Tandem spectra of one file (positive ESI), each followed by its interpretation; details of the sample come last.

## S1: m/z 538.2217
70.0655 ... 2129 "C4H8N+", 72.0811 ... 7256 "C4H10N+", 84.0810 ... 1196 "C5H10N+", 86.0966 ... 2725 "C5H12N+", 110.0714 ... 955 "C5H8N3+", 136.0758 ... 969 "C8H10NO+", 206.1178 ... 4866 "C12H16NO2+", 220.1333 ... 763 "C13H18NO2+", 221.1289 ... 1511 "C12H17N2O2+", 222.1129 ... 7720 "C12H16NO3+", 277.1908 ... 1826 "C16H25N2O2+", 294.2169 ... 1620 "C16H28N3O2+", 310.2108 ... 857, 353.1793 ... 1130 "C19H29O4S+", 441.2404 ... 721 "C25H33N2O5+", 458.2653 ... 10000 "C25H36N3O5+", 459.2660 ... 1260, 466.2632 ... 949
Interpretation: Ion C25H36N3O8S+, likely [M+H]+ of C25H35N3O8S; structure open. Confidence 0.93. RT 154 s.

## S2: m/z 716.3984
70.0655 ... 10000 "C4H8N+", 72.0811 ... 2708 "C4H10N+", 84.0808 ... 2534 "C5H10N+", 86.0967 ... 4854 "C5H12N+", 110.0713 ... 988 "C5H8N3+", 116.0704 ... 570 "C5H10NO2+", 120.0672 ... 626, 120.0806 ... 629 "C8H10N+", 129.1022 ... 1094 "C6H13N2O+", 130.0858 ... 700 "C6H12NO2+", 147.0768 ... 706 "C5H11N2O3+", 147.1126 ... 878 "C6H15N2O2+", 169.1345 ... 833 "C9H17N2O+", 197.1285 ... 1085 "C10H17N2O2+", 217.1339 ... 2639 "C13H17N2O+", 244.1660 ... 2583 "C11H22N3O3+", 245.1275 ... 790, 422.1497 ... 590
Interpretation: Ion C35H54N7O9+, likely [M+H]+ of C35H53N7O9; structure open. Class: Carboxylic acids and derivatives. Confidence 0.96. RT 143 s.
Possible structures for C35H53N7O9 [M+H]+ (probability): CC(C)C(N)C(=O)N1CCCC1C(=O)NC(Cc1ccccc1)C(=O)NC(CCC(=O)O)C(=O)N1CCCC1C(=O)NC(CCCCN)C(=O)O (in silico): 0.20 | none of these: 0.80

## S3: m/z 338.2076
70.0655 ... 2058 "C4H8N+", 72.0811 ... 1186 "C4H10N+", 84.0809 ... 2238 "C5H10N+", 86.0965 ... 2534 "C5H12N+", 95.0607 ... 936 "C5H7N2+", 110.0715 ... 821 "C5H8N3+", 120.0807 ... 1497 "C8H10N+", 129.1024 ... 622 "C6H13N2O+", 130.0864 ... 602 "C6H12NO2+", 166.0865 ... 475 "C9H12NO2+", 234.1246 ... 966 "C12H16N3O2+", 235.1262 ... 284, 247.1802 ... 1144 "C15H23N2O+", 257.1668 ... 280, 265.1913 ... 1578 "C15H25N2O2+", 292.2016 ... 4639 "C16H26N3O2+", 322.1416 ... 512, 338.2078 ... 10000 "C17H28N3O4+ precursor"
Interpretation: Ion formula probably C17H28N3O4+. Confidence 0.78. RT 135 s.

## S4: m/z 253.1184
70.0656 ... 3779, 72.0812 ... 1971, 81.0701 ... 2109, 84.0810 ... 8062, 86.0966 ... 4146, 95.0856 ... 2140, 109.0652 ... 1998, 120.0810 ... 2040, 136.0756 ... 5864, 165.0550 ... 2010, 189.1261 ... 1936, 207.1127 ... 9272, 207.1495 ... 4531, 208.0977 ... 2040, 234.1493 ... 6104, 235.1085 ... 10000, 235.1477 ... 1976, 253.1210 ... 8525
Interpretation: No confident match or formula. RT 152 s.

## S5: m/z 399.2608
70.0655 ... 10000 "C4H8N+", 72.0811 ... 2147 "C4H10N+", 84.0809 ... 1897 "C5H10N+", 86.0965 ... 5088 "C5H12N+", 110.0715 ... 957 "C5H8N3+", 114.0662 ... 1193 "C4H8N3O+", 116.0706 ... 741 "C5H10NO2+", 129.1017 ... 988 "C6H13N2O+", 169.1336 ... 3503 "C9H17N2O+", 173.0924 ... 823 "C7H13N2O3+", 183.1494 ... 5166 "C10H19N2O+", 197.1283 ... 3418 "C10H17N2O2+", 203.1390 ... 1213 "C9H19N2O3+", 211.1447 ... 2428 "C11H19N2O2+", 269.0625 ... 612, 300.1915 ... 3867 "C14H26N3O4+", 310.2127 ... 791 "C16H28N3O3+", 399.2601 ... 1587 "C19H35N4O5+ precursor"
Interpretation: Ion C19H35N4O5+, likely [M+H]+ of C19H34N4O5; structure open. Class: Polypeptides. Confidence 0.99. RT 128 s.

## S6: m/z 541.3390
84.0810 ... 915 "C5H10N+", 86.0966 ... 814 "C5H12N+", 98.0965 ... 833 "C6H12N+", 112.1122 ... 3315 "C7H14N+", 129.1387 ... 2788 "C7H17N2+", 151.0755 ... 848 "C9H11O2+", 155.1181 ... 651 "C8H15N2O+", 191.0704 ... 10000 "C11H11O3+", 192.0739 ... 594, 206.1182 ... 583 "C12H16NO2+", 247.1448 ... 495 "C14H19N2O2+", 248.1283 ... 1826 "C14H18NO3+", 303.1703 ... 517 "C17H23N2O3+", 319.2016 ... 652 "C18H27N2O3+", 362.2442 ... 678 "C20H32N3O3+", 377.2552 ... 1284 "C20H33N4O3+", 393.2873 ... 440 "C21H37N4O3+", 541.3389 ... 6968 "C30H45N4O5+ precursor"
Interpretation: Ion C30H45N4O5+, likely [M+H]+ of C30H44N4O5; structure open. Confidence 0.90. RT 150 s.

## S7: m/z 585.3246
70.0655 ... 5225 "C4H8N+", 72.0810 ... 2205 "C4H10N+", 83.0606 ... 1080 "C4H7N2+", 84.0447 ... 1179 "C4H6NO+", 84.0809 ... 943 "C5H10N+", 86.0966 ... 10000 "C5H12N+", 102.0551 ... 1379 "C4H8NO2+", 120.0809 ... 1821 "C8H10N+", 180.1134 ... 1927 "C9H14N3O+", 181.0971 ... 1429 "C9H13N2O2+", 183.1127 ... 1060 "C9H15N2O2+", 208.1086 ... 3635 "C10H14N3O2+", 209.0923 ... 1105 "C10H13N2O3+", 213.1236 ... 975 "C10H17N2O3+", 215.1392 ... 1298 "C10H19N2O3+", 229.1190 ... 1245, 243.1339 ... 2957 "C11H19N2O4+", 567.3125 ... 945 "C26H43N6O8+"
Interpretation: Ion C26H45N6O9+, likely [M+H]+ of C26H44N6O9; structure open. Class: Polypeptides. Confidence 0.96. RT 161 s.
Possible structures for C26H44N6O9 [M+H]+ (probability): CC(C)CC(NC(=O)C1CCCN1C(=O)C(N)CCC(N)=O)C(=O)NC(CCC(=O)O)C(=O)NC(C(=O)O)C(C)C (in silico): 0.15 | none of these: 0.85

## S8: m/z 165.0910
67.0546 ... 270, 91.0543 ... 2961 "C7H7+", 93.0700 ... 405 "C7H9+", 95.0857 ... 237, 109.1012 ... 514 "C8H13+", 119.0857 ... 10000 "C9H11+", 120.0809 ... 757, 120.0891 ... 543, 137.0962 ... 2834 "C9H13O+", 147.0806 ... 535 "C10H11O+", 165.0913 ... 559 "C10H13O2+ precursor"
Interpretation: The ion is C10H13O2+. Confidence 1.00. RT 162 s.

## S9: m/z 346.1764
70.0655 ... 1298 "C4H8N+", 72.0811 ... 6626 "C4H10N+", 84.0809 ... 3179 "C5H10N+", 86.0966 ... 3718 "C5H12N+", 96.0808 ... 1046 "C6H10N+", 113.1074 ... 1661 "C6H13N2+", 128.0706 ... 1967 "C6H10NO2+", 132.1020 ... 1313 "C6H14NO2+", 142.0864 ... 1979 "C7H12NO2+", 155.1180 ... 5913 "C8H15N2O+", 169.0974 ... 1522 "C8H13N2O2+", 183.1129 ... 1104 "C9H15N2O2+", 187.1079 ... 2255 "C8H15N2O3+", 201.1235 ... 10000 "C9H17N2O3+", 215.1033 ... 1943 "C9H15N2O4+", 247.1287 ... 1310, 328.1651 ... 3364 "C18H22N3O3+", 346.1762 ... 7471 "C18H24N3O4+ precursor"
Interpretation: Ion formula probably C18H24N3O4+. Confidence 0.70. RT 136 s.
Possible structures for C18H23N3O4 [M+H]+ (probability): CC(=O)NC(CCCCNCC(=O)c1c[nH]c2ccccc12)C(=O)O (in silico): 0.16 | none of these: 0.84

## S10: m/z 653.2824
136.0757 ... 372, 140.0706 ... 1136 "C7H10NO2+", 148.0756 ... 961 "C9H10NO+", 164.0707 ... 5752 "C9H10NO2+", 166.0864 ... 1835 "C9H12NO2+", 287.1385 ... 974 "C16H19N2O3+", 297.1228 ... 406, 309.1221 ... 409, 310.1308 ... 361, 311.1385 ... 9316, 312.1450 ... 2671 "C15H22NO6+", 313.1538 ... 1007, 337.1182 ... 2705, 338.1251 ... 1108, 339.1338 ... 716, 452.2183 ... 10000, 453.2213 ... 1521, 478.1959 ... 473
Interpretation: C36H40F3N2O6+ fits the precursor and fragments; [M+H]+ of C36H39F3N2O6. Structure not assigned. RT 172 s.

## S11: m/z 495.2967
56.0500 ... 414 "C3H6N+", 72.0811 ... 398 "C4H10N+", 84.0810 ... 1616 "C5H10N+", 98.0965 ... 818 "C6H12N+", 100.0757 ... 1987 "C5H10NO+", 112.1122 ... 2424 "C7H14N+", 129.1387 ... 629 "C7H17N2+", 155.1180 ... 1689 "C8H15N2O+", 213.0912 ... 496 "C14H13O2+", 225.0914 ... 905 "C15H13O2+", 253.0859 ... 507 "C16H13O3+", 271.0963 ... 667 "C16H15O4+", 350.1755 ... 418 "C22H24NO3+", 421.2124 ... 683 "C25H29N2O4+", 452.2549 ... 906 "C26H34N3O4+", 466.2704 ... 2015 "C27H36N3O4+", 478.2701 ... 782 "C28H36N3O4+", 495.2971 ... 10000 "C28H39N4O4+ precursor"
Interpretation: Ion C28H39N4O4+, likely [M+H]+ of C28H38N4O4; structure open. Class: Macrolactams. Confidence 0.98. RT 147 s.
Possible structures for C28H38N4O4 [M+H]+ (probability): O=C1CC2NCCCNCCCCN(CCCN1)C(=O)CCc1ccc(O)c(c1)Oc1ccc2cc1 (in silico): 0.18 | none of these: 0.82

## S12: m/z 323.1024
60.0561 ... 632, 70.0655 ... 443 "C4H8N+", 72.0811 ... 448, 83.0492 ... 381, 84.0809 ... 1326, 86.0965 ... 905, 110.0712 ... 274, 116.0708 ... 251, 120.0810 ... 256, 127.0867 ... 365, 130.0866 ... 411, 131.0526 ... 1910, 136.0759 ... 328, 154.0861 ... 327, 162.0551 ... 10000 "C9H8NO2+", 163.0590 ... 524, 164.0705 ... 282, 193.1084 ... 1102
Interpretation: The ion is C18H15N2O4+. Confidence 0.96. RT 137 s.

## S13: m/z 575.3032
60.0449 ... 2148 "C2H6NO+", 70.0655 ... 3713 "C4H8N+", 72.0811 ... 10000 "C4H10N+", 83.0607 ... 1754 "C4H7N2+", 84.0446 ... 4084 "C4H6NO+", 84.0810 ... 1995 "C5H10N+", 86.0965 ... 5596 "C5H12N+", 101.0711 ... 1830 "C4H9N2O+", 129.0662 ... 2119 "C5H9N2O2+", 141.1025 ... 1627 "C7H13N2O+", 159.1131 ... 4297 "C7H15N2O2+", 187.1080 ... 1938 "C8H15N2O3+", 201.1237 ... 1868 "C9H17N2O3+", 212.1032 ... 3154 "C9H14N3O3+", 240.0976 ... 2593 "C10H14N3O4+", 241.0819 ... 2295 "C10H13N2O5+", 258.1075 ... 2472, 327.1308 ... 1990 "C13H19N4O6+"
Interpretation: Ion C24H43N6O10+, likely [M+H]+ of C24H42N6O10; structure open. Class: Carboxylic acids and derivatives. Confidence 0.97. RT 141 s.

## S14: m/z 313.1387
70.0655 ... 960 "C4H8N+", 72.0811 ... 751 "C4H10N+", 84.0809 ... 1558 "C5H10N+", 86.0965 ... 1665 "C5H12N+", 164.1072 ... 2529 "C10H14NO+", 180.1019 ... 596 "C10H14NO2+", 184.1125 ... 698 "C13H14N+", 208.0970 ... 5298 "C11H14NO3+", 210.1125 ... 3435 "C11H16NO3+", 235.1080 ... 2556 "C12H15N2O3+", 236.0919 ... 10000 "C12H14NO4+", 237.0956 ... 1027, 250.1074 ... 2445 "C13H16NO4+", 253.1183 ... 4443 "C12H17N2O4+", 260.0916 ... 3716 "C14H14NO4+", 277.1179 ... 755 "C14H17N2O4+", 278.1021 ... 7827 "C14H16NO5+", 279.1062 ... 668
Interpretation: The ion is C14H21N2O6+. Class: Carboxylic acids and derivatives. Confidence 0.99. RT 137 s.

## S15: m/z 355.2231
70.0655 ... 3464 "C4H8N+", 72.0812 ... 1218 "C4H10N+", 82.0654 ... 5400 "C5H8N+", 84.0444 ... 529 "C4H6NO+", 84.0809 ... 10000 "C5H10N+", 86.0965 ... 2703 "C5H12N+", 93.0702 ... 536 "C7H9+", 98.0601 ... 1375 "C5H8NO+", 116.0708 ... 1238 "C5H10NO2+", 120.0809 ... 1289 "C8H10N+", 130.0862 ... 2893 "C6H12NO2+", 164.0707 ... 661 "C9H10NO2+", 166.0861 ... 616 "C9H12NO2+", 234.1497 ... 1576 "C14H20NO2+", 291.2073 ... 1858 "C17H27N2O2+", 309.2167 ... 1998 "C17H29N2O3+", 319.1289 ... 1109, 355.2239 ... 6660 "C18H31N2O5+ precursor"
Interpretation: Ion C18H31N2O5+; neutral C18H30N2O5, RDBE 5; structure open. RT 170 s.

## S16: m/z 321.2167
60.0448 ... 215 "C2H6NO+", 70.0655 ... 1070 "C4H8N+", 72.0810 ... 481 "C4H10N+", 84.0810 ... 3103 "C5H10N+", 86.0966 ... 2157 "C5H12N+", 98.0601 ... 1808 "C5H8NO+", 113.0710 ... 545 "C5H9N2O+", 114.0663 ... 191, 116.0705 ... 662 "C5H10NO2+", 120.0810 ... 1162 "C8H10N+", 126.0551 ... 966 "C6H8NO2+", 126.0911 ... 635 "C7H12NO+", 130.0864 ... 1465 "C6H12NO2+", 150.1281 ... 2629 "C10H16N+", 276.1710 ... 449 "C17H24O3+•", 279.2064 ... 421 "C16H27N2O2+", 303.1341 ... 663, 321.2170 ... 10000 "C18H29N2O3+ precursor"
Interpretation: Ion formula probably C18H29N2O3+. Confidence 0.53. RT 139 s.

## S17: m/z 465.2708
70.0655 ... 1831 "C4H8N+", 72.0811 ... 10000 "C4H10N+", 74.0604 ... 505 "C3H8NO+", 84.0809 ... 958 "C5H10N+", 86.0966 ... 7222 "C5H12N+", 110.0710 ... 631 "C5H8N3+", 120.0809 ... 7075 "C8H10N+", 132.1020 ... 444 "C6H14NO2+", 136.0758 ... 7061 "C8H10NO+", 185.1649 ... 2695 "C10H21N2O+", 187.1432 ... 634 "C9H19N2O2+", 207.1131 ... 7261 "C11H15N2O2+", 213.1601 ... 1479 "C11H21N2O2+", 231.1705 ... 3572 "C11H23N2O3+", 235.1079 ... 6841 "C12H15N2O3+", 235.1447 ... 478 "C13H19N2O2+", 253.1181 ... 1880 "C12H17N2O4+", 334.1760 ... 747 "C17H24N3O4+"
Interpretation: Ion C23H37N4O6+, likely [M+H]+ of C23H36N4O6; structure open. Confidence 0.98. RT 172 s.

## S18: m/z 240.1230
84.0811 ... 209, 89.0597 ... 169, 126.0549 ... 1172 "C6H8NO2+", 175.1236 ... 238, 194.1177 ... 7168 "C11H16NO2+", 195.1214 ... 441, 221.1289 ... 352, 222.1124 ... 427 "C12H16NO3+", 240.1231 ... 10000 "C12H18NO4+ precursor"
Interpretation: Ion C12H18NO4+, likely [M+H]+ of C12H17NO4; structure open. Class: Carboxylic acids and derivatives. Confidence 0.99. RT 137 s.

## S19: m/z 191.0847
60.0448 ... 247, 61.0111 ... 232, 72.0447 ... 2096 "C3H6NO+", 78.0374 ... 1440 "C2H8NS+", 86.0601 ... 235, 102.0373 ... 1754 "C4H8NS+", 103.0213 ... 5532 "C4H7OS+", 114.0377 ... 1527 "C5H8NS+", 114.0550 ... 10000 "C5H8NO2+", 120.0478 ... 6660 "C4H10NOS+", 131.0639 ... 1137 "C5H11N2S+", 132.0478 ... 1666 "C5H10NOS+", 146.0601 ... 1259, 149.0745 ... 4624 "C5H13N2OS+", 162.0586 ... 208, 174.0584 ... 1309 "C7H12NO2S+", 191.0850 ... 3965 "C7H15N2O2S+ precursor"
Interpretation: The ion is C7H15N2O2S+. Class: Carboxylic acids and derivatives. Confidence 1.00. RT 145 s.

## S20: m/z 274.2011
70.0655 ... 2656 "C4H8N+", 72.0812 ... 378 "C4H10N+", 84.0810 ... 733 "C5H10N+", 86.0966 ... 867 "C5H12N+", 93.0698 ... 211, 119.0734 ... 347, 194.1544 ... 308 "C12H20NO+", 211.0757 ... 451, 212.1649 ... 648 "C12H22NO2+", 215.0699 ... 1099, 220.1702 ... 378 "C14H22NO+", 228.1030 ... 641, 232.9281 ... 462, 238.1809 ... 993 "C14H24NO2+", 256.1909 ... 5454 "C14H26NO3+", 257.0830 ... 534, 257.1940 ... 415, 274.2014 ... 10000 "C14H28NO4+ precursor"
Interpretation: Ion C14H28NO4+, likely [M+H]+ of C14H27NO4; structure open. Confidence 0.82. RT 151 s.

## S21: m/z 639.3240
70.0655 ... 9702 "C4H8N+", 72.0811 ... 4065 "C4H10N+", 84.0809 ... 4355 "C5H10N+", 86.0966 ... 10000 "C5H12N+", 110.0713 ... 2656 "C5H8N3+", 116.0708 ... 7158 "C5H10NO2+", 120.0807 ... 7012 "C8H10N+", 130.0867 ... 1260 "C6H12NO2+", 251.1397 ... 2595 "C13H19N2O3+", 263.1393 ... 5566 "C14H19N2O3+", 265.1551 ... 3853 "C14H21N2O3+", 279.1341 ... 1350 "C14H19N2O4+", 293.1496 ... 3855 "C15H21N2O4+", 295.1639 ... 5493 "C15H23N2O4+", 313.1771 ... 2291 "C15H25N2O5+", 323.1606 ... 2673 "C16H23N2O5+", 331.1857 ... 1351 "C15H27N2O6+", 440.2171 ... 1322 "C21H32N2O8+•"
Interpretation: Ion C30H47N4O11+, likely [M+H]+ of C30H46N4O11; structure open. Class: Carboxylic acids and derivatives. Confidence 0.91. RT 181 s.
Possible structures for C30H46N4O11 [M+H]+ (probability): CC(C)CC(NC(=O)C(NCC(=O)C(O)C(O)C(O)CO)C(C)O)C(=O)NC(Cc1ccccc1)C(=O)N1CCCC1C(=O)O (in silico): 0.11 | CCC(C)C(NC(=O)C(NCC(=O)C(O)C(O)C(O)CO)C(C)O)C(=O)NC(Cc1ccccc1)C(=O)N1CCCC1C(=O)O (in silico): 0.10 | none of these: 0.79

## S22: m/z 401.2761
70.0654 ... 3354 "C4H8N+", 72.0811 ... 7920 "C4H10N+", 84.0447 ... 840 "C4H6NO+", 84.0809 ... 2742 "C5H10N+", 86.0966 ... 10000 "C5H12N+", 110.0714 ... 1160 "C5H8N3+", 114.0667 ... 418 "C4H8N3O+", 116.0708 ... 1610 "C5H10NO2+", 129.1023 ... 820 "C6H13N2O+", 130.0864 ... 1140 "C6H12NO2+", 147.1130 ... 707 "C6H15N2O2+", 156.0768 ... 428 "C6H10N3O2+", 171.1490 ... 3347 "C9H19N2O+", 185.1647 ... 1044 "C10H21N2O+", 199.1443 ... 2585 "C10H19N2O2+", 203.1393 ... 3623 "C9H19N2O3+", 213.1596 ... 397, 339.1703 ... 1078
Interpretation: Ion C19H37N4O5+, likely [M+H]+ of C19H36N4O5; structure open. Confidence 0.97. RT 142 s.
Possible structures for C19H36N4O5 [M+H]+ (probability): CCC(C)C(NC(=O)C(NC(=O)C(N)C(C)C)C(C)C)C(=O)NC(C)C(=O)O: 0.13 | CCC(C)C(NC(=O)C(C)NC(=O)C(NC(=O)C(N)C(C)C)C(C)C)C(=O)O (in silico): 0.06 | CC(C)CC(NC(=O)C(C)NC(=O)C(NC(=O)C(N)C(C)C)C(C)C)C(=O)O (in silico): 0.05 | none of these: 0.76

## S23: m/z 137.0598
55.9350 ... 153, 81.0701 ... 252, 91.0543 ... 7593 "C7H7+", 92.0576 ... 279, 109.0651 ... 468 "C7H9O+", 119.0493 ... 5039 "C8H7O+", 120.0521 ... 239, 128.9509 ... 166, 137.0599 ... 10000 "C8H9O2+ precursor"
Interpretation: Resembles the [M+H]+ spectrum of 2-Aminobenzoic acid (Nc1ccccc1C(=O)O, m/z 138.0550); the precursor differs by +CH -N. Likely C8H8O2, observed as [M+H]+. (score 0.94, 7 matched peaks). RT 150 s.

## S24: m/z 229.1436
69.0702 ... 1003 "C5H9+", 91.0543 ... 858 "C7H7+", 93.0700 ... 1151 "C7H9+", 105.0699 ... 1093 "C8H9+", 107.0857 ... 964 "C8H11+", 109.0648 ... 761 "C7H9O+", 124.0761 ... 825, 125.0600 ... 799 "C7H9O2+", 133.1013 ... 10000 "C10H13+", 137.0600 ... 784, 147.1170 ... 2654 "C11H15+", 150.0911 ... 987, 151.1119 ... 8120 "C10H15O+", 155.0705 ... 2441 "C8H11O3+", 175.1118 ... 1633 "C12H15O+", 178.0865 ... 2537, 193.1225 ... 4636 "C12H17O2+", 211.1331 ... 3428 "C12H19O3+"
Interpretation: Ion C12H21O4+, likely [M+H]+ of C12H20O4; structure open. Confidence 0.92. RT 162 s.
Possible structures for C12H20O4 [M+H]+ (probability): 11-hydroxy-9,10-dihydrojasmonic acid, CC(O)CCCC1C(=O)CCC1CC(=O)O: 0.09 | 12-hydroxy-9,10-dihydrojasmonic acid, O=C(O)CC1CCC(=O)C1CCCCCO: 0.06 | CCC(O)CCC1C(=O)CCC1CC(=O)O (in silico): 0.03 | none of these: 0.82

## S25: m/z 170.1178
55.0547 ... 3032 "C4H7+", 72.0448 ... 3237 "C3H6NO+", 79.0542 ... 3359 "C6H7+", 81.0701 ... 2544 "C6H9+", 83.0857 ... 4045 "C6H11+", 88.9526 ... 6372, 89.0711 ... 3428, 93.0700 ... 2891 "C7H9+", 95.0855 ... 5059 "C7H11+", 97.1012 ... 5815 "C7H13+", 107.0856 ... 5684 "C8H11+", 110.0601 ... 6118 "C6H8NO+", 110.0965 ... 4431 "C7H12N+", 124.1121 ... 2208 "C8H14N+", 125.0964 ... 5435 "C8H13O+", 138.0914 ... 8535 "C8H12NO+", 140.1071 ... 4263 "C8H14NO+", 170.1175 ... 10000 "C9H16NO2+ precursor"
Interpretation: The ion is C9H16NO2+. Confidence 0.99. RT 152 s.

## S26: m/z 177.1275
58.0656 ... 2318, 79.0545 ... 2123 "C6H7+", 91.0543 ... 3220 "C7H7+", 93.0701 ... 2239 "C7H9+", 107.0856 ... 4321 "C8H11+", 117.0697 ... 2092 "C9H9+", 119.0493 ... 3516 "C8H7O+", 121.1013 ... 4880 "C9H13+", 123.0382 ... 3384, 128.9507 ... 3435, 131.0856 ... 3027 "C10H11+", 133.1013 ... 9341 "C10H13+", 135.1169 ... 10000 "C10H15+", 146.9618 ... 3677, 149.1325 ... 2754 "C11H17+", 153.9563 ... 2162, 159.1169 ... 2803 "C12H15+", 177.1274 ... 6587 "C12H17O+ precursor"
Interpretation: The ion is C12H17O+. Confidence 1.00. RT 161 s.

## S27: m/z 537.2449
70.0654 ... 4419 "C4H8N+", 72.0811 ... 3313 "C4H10N+", 84.0447 ... 2703 "C4H6NO+", 84.0809 ... 3748 "C5H10N+", 86.0966 ... 10000 "C5H12N+", 101.0711 ... 2341 "C4H9N2O+", 120.0809 ... 9404 "C8H10N+", 130.0651 ... 4648 "C9H8N+", 159.0918 ... 8555 "C10H11N2+", 170.0603 ... 3850 "C11H8NO+", 187.0715 ... 3391 "C7H11N2O4+", 197.1290 ... 2102 "C10H17N2O2+", 204.0981 ... 4185 "C7H14N3O4+", 234.1273 ... 4990 "C17H16N+", 244.1115 ... 3196 "C18H14N+", 289.1331 ... 5376 "C19H17N2O+", 306.1605 ... 5107 "C19H20N3O+", 334.1542 ... 2288 "C20H20N3O2+"
Interpretation: Ion C27H33N6O6+, likely [M+H]+ of C27H32N6O6; structure open. Class: Polypeptides. Confidence 0.98. RT 180 s.
Possible structures for C27H32N6O6 [M+H]+ (probability): NC(=O)CCC(NC(=O)C(Cc1ccccc1)NC(=O)C(N)Cc1c[nH]c2ccccc12)C(=O)NCC(=O)O (in silico): 0.20 | none of these: 0.80

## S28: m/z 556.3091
70.0654 ... 10000 "C4H8N+", 72.0811 ... 4114 "C4H10N+", 74.0604 ... 932 "C3H8NO+", 84.0811 ... 2839 "C5H10N+", 86.0966 ... 3450 "C5H12N+", 110.0714 ... 2759 "C5H8N3+", 116.0706 ... 1812 "C5H10NO2+", 141.1025 ... 499 "C7H13N2O+", 155.1180 ... 614 "C8H15N2O+", 156.0768 ... 511 "C6H10N3O2+", 188.0709 ... 496 "C11H10NO2+", 200.1395 ... 5522 "C9H18N3O2+", 209.0919 ... 604 "C10H13N2O3+", 213.0883 ... 1610, 213.1234 ... 5166 "C10H17N2O3+", 228.1345 ... 3286 "C10H18N3O3+", 230.1137 ... 9912 "C9H16N3O4+", 327.2018 ... 851
Interpretation: Ion C24H42N7O8+, likely [M+H]+ of C24H41N7O8; structure open. Confidence 0.97. RT 135 s.

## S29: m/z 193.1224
58.0656 ... 363, 79.0544 ... 311, 91.0543 ... 959 "C7H7+", 105.0700 ... 1208 "C8H9+", 107.0856 ... 1505 "C8H11+", 119.0855 ... 507 "C9H11+", 121.1013 ... 395, 131.0856 ... 665 "C10H11+", 133.1012 ... 10000 "C10H13+", 134.1046 ... 533, 135.0441 ... 1161 "C8H7O2+", 146.0601 ... 1142, 147.0638 ... 557, 147.1169 ... 4465 "C11H15+", 151.1118 ... 300, 165.1275 ... 905 "C11H17O+", 175.1119 ... 1124 "C12H15O+", 193.1223 ... 1860 "C12H17O2+ precursor"
Interpretation: The ion is C12H17O2+. Confidence 1.00. RT 154 s.
